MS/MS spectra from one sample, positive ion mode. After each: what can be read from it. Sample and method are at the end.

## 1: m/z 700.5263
strong (>30%): 184.074 337.273 [C21H37O3+]
medium (5-30%): 71.056 148.006 149.131 163.149 [C12H19+] 185.076 200.966 212.187 216.922 226.951 231.009 234.926 295.931 297.990 321.916 338.279 362.921 364.268 571.020 631.492 698.964
ID: Tentative composition C39H75NO7P+. Likely class: Glycerophospholipids. Retention 13.0 min.

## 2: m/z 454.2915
strong (>30%): 313.274 [C19H37O3+]
medium (5-30%): 85.101 [C6H13+] 95.087 96.103 103.076 [C5H11O2+] 109.102 [C8H13+] 131.108 133.027 159.137 173.155 [C10H21O2+] 175.161 257.244 260.263 275.254 280.260 280.293 282.276 294.944 311.255 313.157 314.276 337.118
ID: LPE 16:0, C21H44NO7P, [M+H]+; lysophosphatidylethanolamine by its class-specific fragments. Retention 6.5 min.

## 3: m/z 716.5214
strong (>30%): 184.074
medium (5-30%): 83.004 97.099 146.982 185.076 216.917 337.315 542.492 [C36H64NO2+] 543.492 [C33H68O3P+] 575.498 576.493 579.524 666.478 667.486 703.574
weak (<5%): 122.102 149.130 186.077 193.066 194.115 574.487 704.608
ID: Ion formula C39H75NO8P+; adduct and structure open. Likely class: Glycerophospholipids. Retention 9.5 min.

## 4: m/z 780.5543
strong (>30%): 184.074
medium (5-30%): 97.099 151.147 [C11H19+] 187.084 199.166 206.895 224.011 [C9H7NO4P+] 251.175 [C12H28O3P+] 256.828 307.272 319.926 337.283 351.224 375.237 388.357 [C26H46NO+] 393.281 [C27H37O2+] 473.928 627.044 664.459 [C42H65O4P+•] 693.995 723.492 [C41H72O8P+ (loss of C3H7N)] 780.552 [precursor]
ID: Lipid: PC 36:5 (C44H78NO8P, [M+H]+). Retention 8.8 min.

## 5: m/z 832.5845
strong (>30%): 184.073
medium (5-30%): 98.868 133.011 148.130 185.075 222.022 222.902 347.171 359.273 409.135 542.485 595.478 666.486 682.423 725.549 [C42H78O7P+] 725.653 770.469 772.492 828.644 829.555 830.565 832.579 [precursor]
ID: Lipid: PC 40:7 (C48H82NO8P, [M+H]+). Only the total of carbons and double bonds is known. Retention 9.4 min.

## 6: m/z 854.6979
strong (>30%): 184.073
medium (5-30%): 149.131 184.102 185.077 215.775 326.032 405.287 562.233 652.484 743.595 [C43H84O7P+] 792.577 850.439 854.700 [precursor]
weak (<5%): 218.120 437.184 586.500 640.490 685.491 738.579 [C43H81NO6P+] 793.483 850.387 852.626
ID: ether phosphatidylcholine; PC O-42:3; C50H96NO7P; [M+H]+. Retention 8.7 min.

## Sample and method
Sample origin: Homo sapiens
Mass spectrometer: maXis
Preparation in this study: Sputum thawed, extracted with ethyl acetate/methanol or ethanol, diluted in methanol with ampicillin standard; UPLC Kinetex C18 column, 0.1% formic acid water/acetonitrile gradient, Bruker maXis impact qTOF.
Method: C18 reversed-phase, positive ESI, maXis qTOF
Material: sputum
Study: Cross Sectional CF Sputum Samples
MassIVE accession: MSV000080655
